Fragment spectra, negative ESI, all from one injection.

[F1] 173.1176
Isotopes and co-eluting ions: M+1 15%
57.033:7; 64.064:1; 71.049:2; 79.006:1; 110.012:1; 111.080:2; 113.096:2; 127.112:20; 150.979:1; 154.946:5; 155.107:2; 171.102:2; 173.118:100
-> Ion formula C9H17O3-; adduct and structure open. RT = 2.6 min CE 35.
Annotated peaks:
  57.033 C3H5O-
  71.049 C4H7O-
  111.080 C7H11O- (C2H6O2 lost)
  113.096 C7H13O- (C2H4O2 lost)
  127.112 C8H15O- (CH2O2 lost)
  173.118 C9H17O3- precursor

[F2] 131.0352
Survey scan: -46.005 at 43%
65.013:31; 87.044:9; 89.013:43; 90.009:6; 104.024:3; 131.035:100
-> Ion formula C6H3N4-; adduct and structure open. Class: Organonitrogen compounds. RT = 0.3 min CE 35.
Annotated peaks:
  65.013 C3HN2- (C3H2N2 lost)
  90.009 C4N3- (C2H3N lost)
  131.035 C6H3N4- precursor

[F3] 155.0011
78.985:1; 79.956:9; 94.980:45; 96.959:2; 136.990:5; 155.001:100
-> Ion formula C3H7O5S-; adduct and structure open. RT = 8.2 min CE 35.
Annotated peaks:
  94.980 CH3O3S- (C2H4O2 lost)
  136.990 C3H5O4S- (H2O lost)
  155.001 C3H7O5S- precursor

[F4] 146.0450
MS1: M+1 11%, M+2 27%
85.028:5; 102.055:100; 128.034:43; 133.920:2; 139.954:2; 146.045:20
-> glutamic acid, NC(CCC(=O)O)C(=O)O; C5H9NO4, [M-H]-. No standard was run. Class: Carboxylic acids and derivatives. RT = 11.6 min CE 35.
Annotated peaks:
  85.028 C4H5O2- (CH3NO2 lost)
  102.055 C4H8NO2- (CO2 lost)
  128.034 C5H6NO3- (H2O lost)
  146.045 C5H8NO4- precursor
Candidates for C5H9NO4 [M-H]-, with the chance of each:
  0.96 glutamic acid, NC(CCC(=O)O)C(=O)O
  0.04 not listed

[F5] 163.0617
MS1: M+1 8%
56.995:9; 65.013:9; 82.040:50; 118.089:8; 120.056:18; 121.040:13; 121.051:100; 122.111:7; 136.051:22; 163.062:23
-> C7H7N4O-; most likely C7H8N4O as [M-H]-. No structure assigned. RT = 0.6 min CE 35.
Annotated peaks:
  65.013 C3HN2- (C4H6N2O lost)
  82.040 C3H4N3- (C4H3NO lost)
  120.056 C6H6N3- (HNCO lost)
  121.040 C6H5N2O- (CH2N2 lost)
  121.051 C5H5N4- (C2H2O lost)
  136.051 C6H6N3O- (HCN lost)
  163.062 C7H7N4O- precursor
Candidates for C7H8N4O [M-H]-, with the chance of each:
  0.21 2,5-dimethyl-1H-[1,2,4]triazolo[1,5-a]pyrimidin-7-one, Cc1cc(=O)n2[nH]c(C)nc2n1
  0.04 2-amino-5-methyl-6H-pyrazolo[1,5-a]pyrimidin-7-one, CC1=Nc2cc(N)nn2C(=O)C1
  0.75 not listed

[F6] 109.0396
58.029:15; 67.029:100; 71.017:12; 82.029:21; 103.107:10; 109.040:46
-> Ion formula C5H5N2O-; adduct and structure open. RT = 5.6 min CE 35.
Annotated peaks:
  67.029 C3H3N2- (C2H2O lost)
  82.029 C4H4NO- (HCN lost)
  109.040 C5H5N2O- precursor

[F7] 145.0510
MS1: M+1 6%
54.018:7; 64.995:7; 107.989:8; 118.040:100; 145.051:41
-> C7H5N4-; most likely C7H6N4 as [M-H]-. No structure assigned. RT = 12.3 min CE 35.
Annotated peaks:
  118.040 C6H4N3- (HCN lost)
  145.051 C7H5N4- precursor

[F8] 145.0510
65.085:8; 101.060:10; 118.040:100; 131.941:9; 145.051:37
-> C7H5N4-; most likely C7H6N4 as [M-H]-. No structure assigned. RT = 0.5 min CE 35.
Annotated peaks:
  118.040 C6H4N3- (HCN lost)
  145.051 C7H5N4- precursor

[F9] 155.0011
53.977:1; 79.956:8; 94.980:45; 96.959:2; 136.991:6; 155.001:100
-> Ion formula C3H7O5S-; adduct and structure open. Class: Organic sulfonic acids and derivatives. RT = 7.8 min CE 35.
Annotated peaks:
  94.980 CH3O3S- (C2H4O2 lost)
  136.991 C3H5O4S- (H2O lost)
  155.001 C3H7O5S- precursor

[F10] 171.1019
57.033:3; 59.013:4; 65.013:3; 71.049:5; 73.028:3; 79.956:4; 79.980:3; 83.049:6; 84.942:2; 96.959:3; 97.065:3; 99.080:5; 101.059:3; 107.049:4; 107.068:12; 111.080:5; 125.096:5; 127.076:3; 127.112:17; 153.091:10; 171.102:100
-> Ion formula C9H15O3-; adduct and structure open. RT = 2.3 min CE 35.
Annotated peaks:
  57.033 C3H5O-
  59.013 C2H3O2-
  71.049 C4H7O-
  73.028 C3H5O2- (C6H10O lost)
  83.049 C5H7O- (C4H8O2 lost)
  97.065 C6H9O- (C3H6O2 lost)
  99.080 C6H11O- (C3H4O2 lost)
  101.059 C5H9O2- (C4H6O lost)
  107.049 C7H7O- (C2H8O2 lost)
  111.080 C7H11O- (C2H4O2 lost)
  125.096 C8H13O- (CH2O2 lost)
  127.076 C7H11O2- (C2H4O lost)
  127.112 C8H15O- (CO2 lost)
  171.102 C9H15O3- precursor

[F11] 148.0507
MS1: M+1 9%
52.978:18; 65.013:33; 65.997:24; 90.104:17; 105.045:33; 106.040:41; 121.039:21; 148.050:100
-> C7H6N3O-; most likely C7H7N3O as [M-H]-. No structure assigned. RT = 19.8 min CE 35.
Annotated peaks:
  65.013 C3HN2- (C4H5NO lost)
  65.997 C3NO- (C4H6N2 lost)
  105.045 C6H5N2- (HNCO lost)
  106.040 C5H4N3- (C2H2O lost)
  121.039 C6H5N2O- (HCN lost)
  148.050 C7H6N3O- precursor

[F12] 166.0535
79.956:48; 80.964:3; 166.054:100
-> C5H12NO3S-; most likely C5H13NO3S as [M-H]-. No structure assigned. Class: Organic sulfonic acids and derivatives. RT = 6.8 min CE 35.
Annotated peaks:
  80.964 HO3S- (C5H11N lost)
  166.054 C5H12NO3S- precursor
Candidates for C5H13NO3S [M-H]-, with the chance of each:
  0.26 5-aminopentane-1-sulfonic acid, NCCCCCS(=O)(=O)O
  0.06 2-(propylamino)ethanesulfonic acid, CCCNCCS(=O)(=O)O
  0.68 not listed

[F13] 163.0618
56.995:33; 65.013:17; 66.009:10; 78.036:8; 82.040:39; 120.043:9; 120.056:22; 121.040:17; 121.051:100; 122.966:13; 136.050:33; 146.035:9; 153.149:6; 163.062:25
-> Ion formula C7H7N4O-; adduct and structure open. This ion alone may not settle the call. RT = 18.1 min CE 35.
Annotated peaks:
  65.013 C3HN2- (C4H6N2O lost)
  82.040 C3H4N3- (C4H3NO lost)
  120.056 C6H6N3- (HNCO lost)
  121.040 C6H5N2O- (CH2N2 lost)
  121.051 C5H5N4- (C2H2O lost)
  136.050 C6H6N3O- (HCN lost)
  146.035 C7H4N3O- (NH3 lost)
  163.062 C7H7N4O- precursor

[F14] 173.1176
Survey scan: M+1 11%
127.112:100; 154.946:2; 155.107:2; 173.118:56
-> Ion formula C9H17O3-; adduct and structure open. RT = 1.9 min CE 35.
Annotated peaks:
  127.112 C8H15O- (CH2O2 lost)
  173.118 C9H17O3- precursor

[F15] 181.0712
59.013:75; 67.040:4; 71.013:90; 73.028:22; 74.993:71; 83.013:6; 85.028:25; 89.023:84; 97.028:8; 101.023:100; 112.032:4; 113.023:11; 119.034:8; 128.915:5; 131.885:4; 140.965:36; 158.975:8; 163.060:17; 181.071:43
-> [M-H]- of C6H14O6. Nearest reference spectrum Mannitol, OCC(O)C(O)C(O)C(O)CO; the fit is partial, so an isomer is as likely. (Organic oxygen compounds / Organooxygen compounds). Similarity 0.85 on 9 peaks. RT = 10.5 min CE 35.
Annotated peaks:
  59.013 C2H3O2-
  71.013 C3H3O2-
  73.028 C3H5O2-
  85.028 C4H5O2- (C2H8O4 lost)
  89.023 C3H5O3- (C3H8O3 lost)
  101.023 C4H5O3- (C2H8O3 lost)
  113.023 C5H5O3- (CH8O3 lost)
  119.034 C4H7O4- (C2H6O2 lost)
  181.071 C6H13O6- precursor

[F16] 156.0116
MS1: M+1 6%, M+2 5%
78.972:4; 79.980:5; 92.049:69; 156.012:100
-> C6H7NO2S, seen as [M-H]-. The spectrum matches Benzenesulfonamide, N=S(=O)(O)c1ccccc1 (MSI level 2). RT = 1.0 min CE 35.
Annotated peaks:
  92.049 C6H6N- (O2S lost)
  156.012 C6H6NO2S- precursor

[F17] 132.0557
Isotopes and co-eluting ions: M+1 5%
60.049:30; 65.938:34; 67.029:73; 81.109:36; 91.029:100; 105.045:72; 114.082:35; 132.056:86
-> C7H6N3-; most likely C7H7N3 as [M-H]-. No structure assigned. RT = 3.3 min CE 35.
Annotated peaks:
  67.029 C3H3N2- (C4H3N lost)
  91.029 C5H3N2- (C2H3N lost)
  105.045 C6H5N2- (HCN lost)
  132.056 C7H6N3- precursor
Candidates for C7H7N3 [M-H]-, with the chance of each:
  0.05 4-(1H-imidazol-5-yl)but-3-enenitrile, N#CCC=Cc1cnc[nH]1
  0.05 3-(cyanomethyl)pentanedinitrile, N#CCC(CC#N)CC#N
  0.04 1-(1H-pyrrol-2-yl)imidazole, c1c[nH]c(-n2ccnc2)c1
  0.86 not listed

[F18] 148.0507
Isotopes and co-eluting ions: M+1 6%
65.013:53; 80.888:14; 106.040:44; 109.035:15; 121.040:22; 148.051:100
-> C7H6N3O-; most likely C7H7N3O as [M-H]-. No structure assigned. RT = 20.2 min CE 35.
Annotated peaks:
  65.013 C3HN2- (C4H5NO lost)
  106.040 C5H4N3- (C2H2O lost)
  121.040 C6H5N2O- (HCN lost)
  148.051 C7H6N3O- precursor

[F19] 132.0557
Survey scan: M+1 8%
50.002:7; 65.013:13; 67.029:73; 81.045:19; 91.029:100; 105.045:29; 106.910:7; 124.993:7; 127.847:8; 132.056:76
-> Level 4: C7H7N3 | [M-H]-. RT = 1.7 min CE 35.
Annotated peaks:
  50.002 C3N- (C4H6N2 lost)
  65.013 C3HN2- (C4H5N lost)
  67.029 C3H3N2- (C4H3N lost)
  91.029 C5H3N2- (C2H3N lost)
  105.045 C6H5N2- (HCN lost)
  132.056 C7H6N3- precursor

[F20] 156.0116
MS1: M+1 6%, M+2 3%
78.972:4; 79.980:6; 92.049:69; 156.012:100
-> [M-H]-, C6H7NO2S, N=S(=O)(O)c1ccccc1, Benzenesulfonamide [level 2]. RT = 1.7 min CE 35.
Annotated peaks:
  92.049 C6H6N- (O2S lost)
  156.012 C6H6NO2S- precursor

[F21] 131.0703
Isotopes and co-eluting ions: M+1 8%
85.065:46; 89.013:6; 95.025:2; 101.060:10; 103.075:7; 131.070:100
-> Ion formula C6H11O3-; adduct and structure open. RT = 2.4 min CE 35.
Annotated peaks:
  85.065 C5H9O- (CH2O2 lost)
  101.060 C5H9O2- (CH2O lost)
  103.075 C5H11O2- (CO lost)
  131.070 C6H11O3- precursor

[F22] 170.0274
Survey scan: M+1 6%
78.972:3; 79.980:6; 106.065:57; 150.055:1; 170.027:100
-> C7H8NO2S-; most likely C7H9NO2S as [M-H]-. No structure assigned. RT = 2.2 min CE 35.
Annotated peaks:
  106.065 C7H8N- (O2S lost)
  170.027 C7H8NO2S- precursor
Candidates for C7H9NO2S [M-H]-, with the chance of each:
  0.21 p-Toluenesulfonamide, Cc1ccc(S(N)(=O)=O)cc1
  0.79 not listed

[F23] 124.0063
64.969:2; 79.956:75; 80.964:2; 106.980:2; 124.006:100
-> Taurine, NCCS(=O)(=O)O; C2H7NO3S, [M-H]-. No standard was run. Class: Organic sulfonic acids and derivatives. RT = 10.0 min CE 35.
Candidates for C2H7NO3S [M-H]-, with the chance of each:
  0.97 Taurine, NCCS(=O)(=O)O
  0.03 not listed

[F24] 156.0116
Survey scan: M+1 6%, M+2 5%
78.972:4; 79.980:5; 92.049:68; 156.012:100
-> Best formula C6H7NO2S as [M-H]-; not identified further. RT = 4.4 min CE 35.
Annotated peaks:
  92.049 C6H6N- (O2S lost)
  156.012 C6H6NO2S- precursor

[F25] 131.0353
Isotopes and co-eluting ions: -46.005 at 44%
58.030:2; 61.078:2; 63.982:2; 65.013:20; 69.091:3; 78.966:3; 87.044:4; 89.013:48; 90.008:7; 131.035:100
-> Ion formula C6H3N4-; adduct and structure open. Class: Organonitrogen compounds. RT = 20.6 min CE 35.
Annotated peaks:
  65.013 C3HN2- (C3H2N2 lost)
  90.008 C4N3- (C2H3N lost)
  131.035 C6H3N4- precursor

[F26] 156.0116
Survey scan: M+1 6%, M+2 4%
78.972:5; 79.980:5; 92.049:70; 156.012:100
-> C6H6NO2S- fits the precursor and fragments; [M-H]- of C6H7NO2S. Structure not assigned. RT = 1.4 min CE 35.
Annotated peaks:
  92.049 C6H6N- (O2S lost)
  156.012 C6H6NO2S- precursor

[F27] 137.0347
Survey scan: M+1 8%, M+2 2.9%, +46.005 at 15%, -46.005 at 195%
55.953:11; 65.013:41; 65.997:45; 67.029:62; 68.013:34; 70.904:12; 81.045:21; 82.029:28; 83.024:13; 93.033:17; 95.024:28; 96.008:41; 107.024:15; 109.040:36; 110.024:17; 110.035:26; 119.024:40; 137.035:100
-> Formula only (level 4): ion C6H5N2O2-; adduct uncertain. RT = 21.5 min CE 35.
Annotated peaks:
  65.013 C3HN2- (C3H4O2 lost)
  65.997 C3NO- (C3H5NO lost)
  67.029 C3H3N2- (C3H2O2 lost)
  68.013 C3H2NO- (C3H3NO lost)
  81.045 C4H5N2- (C2O2 lost)
  82.029 C4H4NO- (C2HNO lost)
  83.024 C3H3N2O- (C3H2O lost)
  95.024 C4H3N2O- (C2H2O lost)
  96.008 C4H2NO2- (C2H3N lost)
  107.024 C5H3N2O- (CH2O lost)
  109.040 C5H5N2O- (CO lost)
  110.024 C5H4NO2- (HCN lost)
  137.035 C6H5N2O2- precursor

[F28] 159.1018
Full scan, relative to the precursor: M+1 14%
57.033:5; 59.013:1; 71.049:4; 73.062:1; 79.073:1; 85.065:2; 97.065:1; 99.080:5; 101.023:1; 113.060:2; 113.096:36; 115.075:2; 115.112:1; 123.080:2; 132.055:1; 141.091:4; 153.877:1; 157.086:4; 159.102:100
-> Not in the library, but it fragments like 5-hydroxydecanoic acid (CCCCCC(O)CCCC(=O)O) offset by -28.0313 = -C2H4. Likely C8H16O3, observed as [M-H]-. Reads as C2H4 fewer (chain two carbons shorter). Treat the relationship as a lead only. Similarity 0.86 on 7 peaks. RT = 2.7 min CE 35.
Annotated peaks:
  57.033 C3H5O-
  71.049 C4H7O- (C4H8O2 lost)
  85.065 C5H9O- (C3H6O2 lost)
  99.080 C6H11O- (C2H4O2 lost)
  113.096 C7H13O- (CH2O2 lost)
  141.091 C8H13O2- (H2O lost)
  159.102 C8H15O3- precursor

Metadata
Acquired on: Thermo Scientific Q Exactive
Run type: pooled QC
Run details: dilution factor: 1; Pooled; lc column type: HILIC
Study: Glycine betaine uptake and metabolism in marine microbial communities
Repository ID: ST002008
